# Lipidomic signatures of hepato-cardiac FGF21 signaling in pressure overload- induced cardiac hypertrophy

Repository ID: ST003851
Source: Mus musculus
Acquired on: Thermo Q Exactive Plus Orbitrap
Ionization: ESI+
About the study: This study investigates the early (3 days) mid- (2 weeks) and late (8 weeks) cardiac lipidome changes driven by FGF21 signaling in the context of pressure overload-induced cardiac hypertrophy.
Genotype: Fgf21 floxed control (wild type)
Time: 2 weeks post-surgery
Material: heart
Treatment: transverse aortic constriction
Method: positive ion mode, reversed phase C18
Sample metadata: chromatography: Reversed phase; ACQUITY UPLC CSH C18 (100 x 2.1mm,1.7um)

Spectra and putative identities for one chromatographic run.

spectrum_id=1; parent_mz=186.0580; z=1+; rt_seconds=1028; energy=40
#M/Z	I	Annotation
63.038	81
81.070	83
84.960	234
93.058	1007	C6H7N+•
106.065	3222	C7H8N+ loss of CH4O2S
115.954	84
126.127	133
133.964	94
168.047	797	C8H10NOS+ loss of H2O
172.214	86
186.058	9999	C8H12NO2S+ (precursor)
Interpretation: Tentative composition C8H12NO2S+. Estimated probability 0.62.

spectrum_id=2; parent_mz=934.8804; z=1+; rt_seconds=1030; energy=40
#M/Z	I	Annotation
67.055	3095	C5H7+
69.071	2622	C5H9+
71.086	2467	C5H11+
81.070	4685	C6H9+
83.086	2406	C6H11+
88.113	4055
95.086	4331	C7H11+
102.128	1953
382.867	1904
577.519	4316	C37H69O4+
633.579	2232
635.599	7074	C41H79O4+
661.614	9999	C43H81O4+
663.628	5122	C43H83O4+
Interpretation: Ion formula C59H116NO6+; adduct and structure open. Likely class: Glycerolipids. Estimated probability 0.94.

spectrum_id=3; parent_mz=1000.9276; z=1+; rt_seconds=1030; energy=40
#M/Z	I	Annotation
79.055	1937	C6H7+
81.070	5600	C6H9+
83.086	2658	C6H11+
93.070	2248	C7H9+
95.086	5429	C7H11+
97.102	1844	C7H13+
109.101	2290	C8H13+
631.565	4126	C41H75O4+
645.581	4209	C42H77O4+
659.597	3923	C43H79O4+
673.612	9999	C44H81O4+
687.629	1621	C45H83O4+
701.642	8183	C46H85O4+
703.658	2452	C46H87O4+
Interpretation: Lipid: TG 61:3 (C64H118O6, [M+NH4]+).

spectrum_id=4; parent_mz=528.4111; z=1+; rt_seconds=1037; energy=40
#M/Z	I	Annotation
57.071	1755	C4H9+
59.061	1017
60.081	1416
71.086	1388	C5H11+
74.097	1065
85.102	2112	C6H13+
88.113	8544
89.060	9999	C4H9O2+
102.128	4682
133.086	6044	C6H13O3+
177.112	1394	C8H17O4+
221.139	889	C10H21O5+
371.227	3032	C16H35O9+ loss of C10H23N
511.382	945
Interpretation: Ion formula C26H58NO9+; adduct and structure open. Likely class: Organooxygen compounds. Estimated probability 0.92.

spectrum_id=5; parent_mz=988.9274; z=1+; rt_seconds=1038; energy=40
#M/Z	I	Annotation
69.071	2739	C5H9+
81.070	3667	C6H9+
83.086	2416	C6H11+
95.086	3933	C7H11+
97.102	1589	C7H13+
109.101	1741	C8H13+
605.550	1892	C39H73O4+
631.566	2157	C41H75O4+
633.581	3574	C41H77O4+
659.596	4296	C43H79O4+
661.612	9999	C43H81O4+
687.628	2802	C45H83O4+
689.643	6069	C45H85O4+
715.660	1244	C47H87O4+
Interpretation: [M+NH4]+ of TG 60:2, C63H118O6 (rule-based lipid annotation).

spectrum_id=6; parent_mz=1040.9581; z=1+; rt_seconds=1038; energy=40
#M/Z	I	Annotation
79.055	2291	C6H7+
81.070	6943	C6H9+
83.086	2671	C6H11+
93.070	1835	C7H9+
95.086	6298	C7H11+
97.102	1647	C7H13+
109.101	2239	C8H13+
601.519	1719	C39H69O4+
629.553	3437	C41H73O4+
657.582	6469	C43H77O4+
685.613	7201	C45H81O4+
713.646	4931	C47H85O4+
741.675	2917	C49H89O4+
743.691	9999	C49H91O4+
Interpretation: Ion formula C67H126NO6+; adduct and structure open. Likely class: Glycerolipids. Estimated probability 0.95.

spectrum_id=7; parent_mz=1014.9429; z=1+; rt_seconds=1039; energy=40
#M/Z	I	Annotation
79.055	2517	C6H7+
81.070	6489	C6H9+
83.086	3442	C6H11+
95.086	6171	C7H11+
97.101	2201	C7H13+
109.101	2580	C8H13+
629.550	3571	C41H73O4+
631.564	4538	C41H75O4+
657.580	3469	C43H77O4+
659.596	7016	C43H79O4+
685.611	2240
687.628	9999	C45H83O4+
715.660	7636	C47H87O4+
717.675	8554	C47H89O4+
Interpretation: Lipid: TG 62:3 (C65H120O6, [M+NH4]+).

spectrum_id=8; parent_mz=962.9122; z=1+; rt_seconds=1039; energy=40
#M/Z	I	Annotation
67.055	4807	C5H7+
69.071	3740	C5H9+
71.086	3225	C5H11+
81.070	6137	C6H9+
83.086	3396	C6H11+
95.086	6650	C7H11+
109.101	2644	C8H13+
577.517	6015	C37H69O4+
605.549	6059	C39H73O4+
633.581	7167	C41H77O4+
635.596	6035	C41H79O4+
661.612	9999	C43H81O4+
663.628	9047	C43H83O4+
689.643	9272	C45H85O4+
Interpretation: [M+NH4]+ of TG 58:1, C61H116O6 (rule-based lipid annotation). Sum composition; the individual chains are not resolved.

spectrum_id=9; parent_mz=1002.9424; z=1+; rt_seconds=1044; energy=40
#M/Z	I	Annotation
71.086	1833	C5H11+
79.055	1833	C6H7+
81.071	4277	C6H9+
83.086	2551	C6H11+
95.086	5043	C7H11+
97.102	1804	C7H13+
109.101	2337	C8H13+
631.564	3176	C41H75O4+
647.597	4194	C42H79O4+
659.597	4240	C43H79O4+
673.611	1932	C44H81O4+
675.628	9999	C44H83O4+
687.629	2008	C45H83O4+
703.660	8593	C46H87O4+
Interpretation: triacylglycerol; TG 61:2; C64H120O6; [M+NH4]+.

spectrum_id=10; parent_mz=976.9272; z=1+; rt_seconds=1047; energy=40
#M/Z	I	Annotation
69.070	2573	C5H9+
71.086	1880	C5H11+
74.097	2232
81.070	4245	C6H9+
83.086	2023	C6H11+
95.086	5117	C7H11+
577.520	4082	C37H69O4+
605.553	6181	C39H73O4+
619.557	1888	C39H73NO4+•
633.578	1893
647.595	1908
675.628	4126	C44H83O4+
677.645	9999	C44H85O4+
703.657	4895
Interpretation: Ion formula C62H122NO6+; adduct and structure open. Likely class: Glycerolipids. Estimated probability 0.99.

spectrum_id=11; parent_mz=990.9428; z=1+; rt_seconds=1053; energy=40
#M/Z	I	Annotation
69.071	1935	C5H9+
71.086	2272	C5H11+
81.070	3838	C6H9+
83.086	2044	C6H11+
95.086	4541	C7H11+
97.101	1649	C7H13+
577.514	1861
605.550	6747	C39H73O4+
633.581	3161	C41H77O4+
661.612	2680	C43H81O4+
663.626	2153
689.644	6440	C45H85O4+
691.660	9999	C45H87O4+
717.674	4213	C47H89O4+
Interpretation: Level 3: TG 60:1 | C63H120O6 | [M+NH4]+.

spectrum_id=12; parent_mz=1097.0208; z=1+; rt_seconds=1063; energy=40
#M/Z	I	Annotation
79.055	2001	C6H7+
81.070	5175	C6H9+
83.086	2084	C6H11+
91.055	742	C7H7+
93.070	1667	C7H9+
95.086	4087	C7H11+
97.102	1261	C7H13+
107.086	912	C8H11+
109.101	1789	C8H13+
121.101	1105	C9H13+
601.519	9452
797.735	9999	C53H97O4+
799.751	9984	C53H99O4+
823.747	741
Interpretation: Tentative composition C71H134NO6+.

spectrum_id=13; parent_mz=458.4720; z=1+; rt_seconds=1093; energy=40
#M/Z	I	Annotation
58.066	4279	C3H8N+
59.061	2790
60.081	1252	C3H10N+
74.097	495	C4H12N+
88.113	8202	C5H14N+
91.055	4382	C7H7+
102.128	2447	C6H16N+
212.236	2734
315.179	543
366.409	3510	C25H52N+ loss of C7H8
374.114	419
377.757	451
411.430	440
458.470	9999	C32H60N+ (precursor)
Interpretation: C32H60N+; most likely C32H60N as [M]+. No structure assigned. Likely class: Benzene and substituted derivatives. Estimated probability 0.91.
Candidates for C32H60N [M]+, with the chance of each: benzyl-didodecyl-methylazanium, CCCCCCCCCCCC[N+](C)(CCCCCCCCCCCC)Cc1ccccc1: 30% | benzyl-dimethyl-tricosylazanium, CCCCCCCCCCCCCCCCCCCCCCC[N+](C)(C)Cc1ccccc1: 15% | other: 55%

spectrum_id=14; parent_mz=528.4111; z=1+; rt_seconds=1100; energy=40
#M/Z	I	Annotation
57.071	2300	C4H9+
59.061	1222
60.082	1365
71.086	2053	C5H11+
85.102	1329	C6H13+
88.113	9013
89.060	9999	C4H9O2+
102.128	4191
133.086	6176	C6H13O3+
177.112	1761	C8H17O4+
283.262	860	C18H35O2+
371.224	3369
458.471	786
511.383	1093	C26H55O9+ loss of NH3
Interpretation: Ion formula C26H58NO9+; adduct and structure open. Likely class: Organooxygen compounds. Estimated probability 0.92.

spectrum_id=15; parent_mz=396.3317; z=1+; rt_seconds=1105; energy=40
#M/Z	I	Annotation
57.071	3113	C4H9+
60.082	4273
71.086	2639	C5H11+
85.101	1799	C6H13+
88.112	8121
89.060	9670	C4H9O2+
102.128	3934
133.086	7271	C6H13O3+
239.149	9999	C10H23O6+ loss of C10H23N
336.116	2251
379.303	2889
Interpretation: Ion formula C20H46NO6+; adduct and structure open. Likely class: Organooxygen compounds. Estimated probability 0.98.

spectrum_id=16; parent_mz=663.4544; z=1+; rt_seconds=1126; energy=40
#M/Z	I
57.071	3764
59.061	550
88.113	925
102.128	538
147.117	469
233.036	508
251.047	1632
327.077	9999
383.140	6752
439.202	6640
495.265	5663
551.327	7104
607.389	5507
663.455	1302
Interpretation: No annotation.

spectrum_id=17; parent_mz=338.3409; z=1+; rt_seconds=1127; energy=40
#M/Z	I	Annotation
55.055	4004	C4H7+
57.071	3628	C4H9+
69.071	5087	C5H9+
71.086	2372	C5H11+
81.070	3108	C6H9+
83.086	3215	C6H11+
85.102	1883	C6H13+
93.070	1537	C7H9+
95.086	2359	C7H11+
97.101	3696	C7H13+
135.117	1544	C10H15+
303.304	1941	C22H39+ loss of H2O + NH3
321.315	3286	C22H41O+ loss of NH3
338.341	9999	C22H44NO+ (precursor)
Interpretation: Lipid FA 22:1 amide (C22H43NO, [M+H]+); chains and positions are not fixed. Estimated probability 0.94.

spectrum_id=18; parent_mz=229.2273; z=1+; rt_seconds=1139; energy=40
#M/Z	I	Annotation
55.055	1010	C4H7+ loss of C9H22N2O
57.071	576	C4H9+ loss of C9H20N2O
69.071	738	C5H9+ loss of C8H20N2O
81.070	709	C6H9+ loss of C7H20N2O
95.086	946	C7H11+ loss of C6H18N2O
96.994	461
97.101	471	C7H13+ loss of C6H16N2O
106.066	598
107.086	570	C8H11+ loss of C5H18N2O
109.065	610	C7H9O+ loss of C6H20N2
212.200	6127	C13H26NO+ loss of NH3
219.007	465
229.227	9999	C13H29N2O+ (precursor)
Interpretation: C13H29N2O+; most likely C13H28N2O as [M+H]+. No structure assigned. Estimated probability 0.77.

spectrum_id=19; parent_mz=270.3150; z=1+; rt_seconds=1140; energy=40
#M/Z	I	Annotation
57.071	863	C4H9+
74.097	376	C4H12N+ loss of C14H28
83.901	364
233.065	330
270.315	9999	C18H40N+ (precursor)
Interpretation: Ion formula C18H40N+; adduct and structure open. Likely class: Organonitrogen compounds. Estimated probability 1.00.

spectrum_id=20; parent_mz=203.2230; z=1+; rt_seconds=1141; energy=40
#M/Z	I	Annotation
58.066	1177	C3H8N+ loss of C7H19N3
72.081	651	C4H10N+ loss of C6H17N3
84.081	2883	C5H10N+ loss of C5H17N3
112.112	9999
129.139	7724	C7H17N2+ (piece *CCCCNCCCN)
203.223	1648	C10H27N4+ (precursor)
Interpretation: Neutral formula C10H26N4 ([M+H]+); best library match Spermine, SMILES NCCCNCCCCNCCCN. (Organic nitrogen compounds > Organonitrogen compounds)

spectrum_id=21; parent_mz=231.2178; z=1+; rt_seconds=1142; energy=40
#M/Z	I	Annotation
58.066	1588	C3H8N+ loss of C8H19N3O
72.081	1803	C4H10N+ loss of C7H17N3O
84.081	3027	C5H10N+ loss of C6H17N3O
85.076	1467	C4H9N2+ loss of C7H18N2O
86.061	5327	C4H8NO+ loss of C7H19N3
112.112	9999	C7H14N+ loss of C4H13N3O
129.139	7299	C7H17N2+ loss of C4H10N2O
157.133	4467	C8H17N2O+ loss of C3H10N2
213.207	4148	C11H25N4+ loss of H2O
231.217	2746	C11H27N4O+ (precursor)
Interpretation: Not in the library, but it fragments like N1-acetylspermine (CC(=O)NCCCNCCCCNCCCN) offset by -14.0157 = -CH2. Formula C11H26N4O, [M+H]+. Reads as one CH2 fewer (demethylated form or lower homolog). The link is tentative.

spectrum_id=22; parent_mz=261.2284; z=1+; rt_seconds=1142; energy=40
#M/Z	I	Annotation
58.066	997	C3H8N+
72.081	946	C4H10N+ loss of C8H19N3O2
84.081	3376	C5H10N+ loss of C7H19N3O2
88.040	3195	C3H6NO2+ loss of C9H23N3
112.112	9999	C7H14N+ loss of C5H15N3O2
113.071	200
116.071	6923	C5H10NO2+ loss of C7H19N3
129.139	6381	C7H17N2+ loss of C5H12N2O2
187.053	249
187.144	7660	C9H19N2O2+ loss of C3H10N2
259.122	219
261.228	7753	C12H29N4O2+ (precursor)
Interpretation: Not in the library, but it fragments like N1-acetylspermine (CC(=O)NCCCNCCCCNCCCN) offset by +15.9949 = +O. So [M+H]+ of C12H28N4O2. Likely change: an extra oxygen (hydroxylated or oxidized form). Treat the relationship as a lead only.

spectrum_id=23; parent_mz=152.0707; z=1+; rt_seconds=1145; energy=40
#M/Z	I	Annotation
79.055	586	C6H7+ loss of C2H3NO2
91.055	982	C7H7+ loss of CH3NO2
106.066	1515	C7H8N+ loss of CH2O2
108.081	349
110.060	451	C6H8NO+ loss of C2H2O
124.076	9784	C7H10NO+ loss of CO
134.059	313
134.096	2505
137.083	307
152.070	9999	C8H10NO2+ (precursor)
Interpretation: C8H10NO2+; most likely C8H9NO2 as [M+H]+. No structure assigned. Likely class: Pyridines and derivatives. Estimated probability 0.94.

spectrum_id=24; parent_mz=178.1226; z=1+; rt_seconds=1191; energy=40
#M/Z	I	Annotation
58.066	2229	C3H8N+ loss of C8H8O
70.066	370	C4H8N+ loss of C7H8O
73.029	711
88.022	3466
91.055	3199	C7H7+ loss of C4H9NO
110.923	302
119.049	3578	C8H7O+ loss of C3H9N
121.088	639	C8H11N+•
132.101	786
133.064	493
134.097	486	C9H12N+ loss of C2H4O
149.119	1123	C10H15N+•
163.135	694
178.122	9999	C11H16NO+ (precursor)
Interpretation: Ion formula C11H16NO+; adduct and structure open. Estimated probability 1.00.
Candidates for C11H16NO [M]+, with the chance of each: trimethyl(phenacyl)azanium, C[N+](C)(C)CC(=O)c1ccccc1: 36% | trimethyl-(2-oxo-1-phenylethyl)azanium, C[N+](C)(C)C(C=O)c1ccccc1: 6% | (4-formylphenyl)methyl-trimethylazanium, C[N+](C)(C)Cc1ccc(C=O)cc1: 5% | other: 53%
